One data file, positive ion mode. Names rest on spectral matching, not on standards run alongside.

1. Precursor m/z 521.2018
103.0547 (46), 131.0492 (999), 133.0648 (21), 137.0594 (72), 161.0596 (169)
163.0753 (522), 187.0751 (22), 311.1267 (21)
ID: Ion formula C26H33O11+; adduct and structure open. Estimated probability 1.00. It comes off at 3.8 min.

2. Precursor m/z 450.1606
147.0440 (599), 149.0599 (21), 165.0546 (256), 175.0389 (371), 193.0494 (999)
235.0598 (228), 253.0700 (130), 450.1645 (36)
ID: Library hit: Asperulosidic acid; C18H24O12; [M+NH4]+; CC(=O)OCC1=CC(O)C2C(C(=O)O)=COC(OC3OC(CO)C(O)C(O)C3O)C12. Isomers are not excluded. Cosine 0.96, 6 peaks. It comes off at 3.4 min.

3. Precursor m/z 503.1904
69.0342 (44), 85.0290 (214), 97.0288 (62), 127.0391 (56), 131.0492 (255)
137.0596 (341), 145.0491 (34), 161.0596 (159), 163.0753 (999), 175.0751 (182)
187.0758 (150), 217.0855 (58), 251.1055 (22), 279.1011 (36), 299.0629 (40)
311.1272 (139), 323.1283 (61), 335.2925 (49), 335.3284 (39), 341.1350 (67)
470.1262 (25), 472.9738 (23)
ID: Ion formula C26H31O10+; adduct and structure open. Estimated probability 0.99. It comes off at 3.8 min.

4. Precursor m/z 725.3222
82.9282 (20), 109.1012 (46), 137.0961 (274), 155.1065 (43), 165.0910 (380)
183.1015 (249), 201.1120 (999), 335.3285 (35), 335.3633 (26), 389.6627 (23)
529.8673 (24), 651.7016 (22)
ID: Ion formula C32H53O18+; adduct and structure open. Estimated probability 0.97. It comes off at 3.7 min.

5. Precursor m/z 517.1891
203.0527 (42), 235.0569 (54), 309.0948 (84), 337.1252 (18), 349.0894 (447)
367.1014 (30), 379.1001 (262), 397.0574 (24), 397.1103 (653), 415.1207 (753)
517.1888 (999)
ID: Likely formula C21H34O13 ([M+Na]+, ion C21H34NaO13+). Estimated probability 0.99. It comes off at 3.7 min.
Ranked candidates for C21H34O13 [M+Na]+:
CC(C)CC(=O)OC1OC=C(COC2OC(CO)C(O)C(O)C2O)C2C(O)C(O)C(O)(CO)C12 (in silico), p=0.10
CC(C)CC(=O)OC1OC=C(COC2OC(CO)C(O)C(O)C2O)C2(O)CC(O)C(O)(CO)C12 (in silico), p=0.04
something else, p=0.86

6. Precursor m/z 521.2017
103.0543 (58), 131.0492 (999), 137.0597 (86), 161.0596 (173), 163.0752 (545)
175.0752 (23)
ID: Ion formula C26H33O11+; adduct and structure open. Estimated probability 1.00. It comes off at 3.8 min.

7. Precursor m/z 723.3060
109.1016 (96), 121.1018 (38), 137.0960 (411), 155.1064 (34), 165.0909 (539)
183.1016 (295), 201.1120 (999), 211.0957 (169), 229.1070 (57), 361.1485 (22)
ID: Formula C32H50O18 ([M+H]+), rings plus double bonds: 8. No structure assigned. It comes off at 3.7 min.

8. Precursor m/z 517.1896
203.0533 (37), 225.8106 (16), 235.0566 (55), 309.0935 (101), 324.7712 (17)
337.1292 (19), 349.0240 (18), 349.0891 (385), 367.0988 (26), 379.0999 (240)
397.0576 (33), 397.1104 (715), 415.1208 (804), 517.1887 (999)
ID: Likely formula C21H34O13 ([M+Na]+, ion C21H34NaO13+). Estimated probability 0.99. It comes off at 3.7 min.
Ranked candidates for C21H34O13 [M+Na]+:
CC(C)CC(=O)OC1OC=C(COC2OC(CO)C(O)C(O)C2O)C2C(O)C(O)C(O)(CO)C12 (in silico), p=0.10
CC(C)CC(=O)OC1OC=C(COC2OC(CO)C(O)C(O)C2O)C2(O)CC(O)C(O)(CO)C12 (in silico), p=0.04
something else, p=0.86

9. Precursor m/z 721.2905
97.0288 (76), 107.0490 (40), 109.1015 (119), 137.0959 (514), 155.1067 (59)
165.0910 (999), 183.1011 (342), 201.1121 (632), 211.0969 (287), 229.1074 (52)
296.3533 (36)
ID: Ion formula probably C32H49O18+. Estimated probability 0.84. It comes off at 3.9 min.

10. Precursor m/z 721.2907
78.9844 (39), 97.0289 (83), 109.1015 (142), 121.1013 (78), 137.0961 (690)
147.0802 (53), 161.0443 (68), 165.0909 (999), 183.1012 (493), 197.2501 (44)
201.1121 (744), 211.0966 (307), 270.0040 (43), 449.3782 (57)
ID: Ion formula probably C32H49O18+. Estimated probability 0.84. It comes off at 3.8 min.

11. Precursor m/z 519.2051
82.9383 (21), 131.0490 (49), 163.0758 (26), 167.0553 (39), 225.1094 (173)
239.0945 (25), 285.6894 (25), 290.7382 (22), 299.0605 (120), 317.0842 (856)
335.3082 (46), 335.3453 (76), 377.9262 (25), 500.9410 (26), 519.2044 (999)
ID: Likely formula C21H36O13 ([M+Na]+, ion C21H36NaO13+). Estimated probability 0.94. It comes off at 3.5 min.

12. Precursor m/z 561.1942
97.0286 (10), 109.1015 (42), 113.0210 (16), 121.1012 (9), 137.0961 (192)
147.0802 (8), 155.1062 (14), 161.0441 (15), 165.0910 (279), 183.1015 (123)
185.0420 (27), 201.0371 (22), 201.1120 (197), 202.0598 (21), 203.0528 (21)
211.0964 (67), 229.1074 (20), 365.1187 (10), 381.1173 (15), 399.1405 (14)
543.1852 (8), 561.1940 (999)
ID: Likely formula C26H34O12 ([M+Na]+, ion C26H34NaO12+). Estimated probability 0.99. It comes off at 3.7 min.
Ranked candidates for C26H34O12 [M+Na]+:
COc1cc(C(O)C(COC2OC(CO)C(O)C(O)C2O)Oc2ccc(C=CCO)cc2OC)ccc1O, p=0.10
something else, p=0.90

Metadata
Organism: Valeriana officinalis
Mass spectrometer: Orbitrap Fusion
Setting: botanical garden, adult live plants
Material: stem
Dataset: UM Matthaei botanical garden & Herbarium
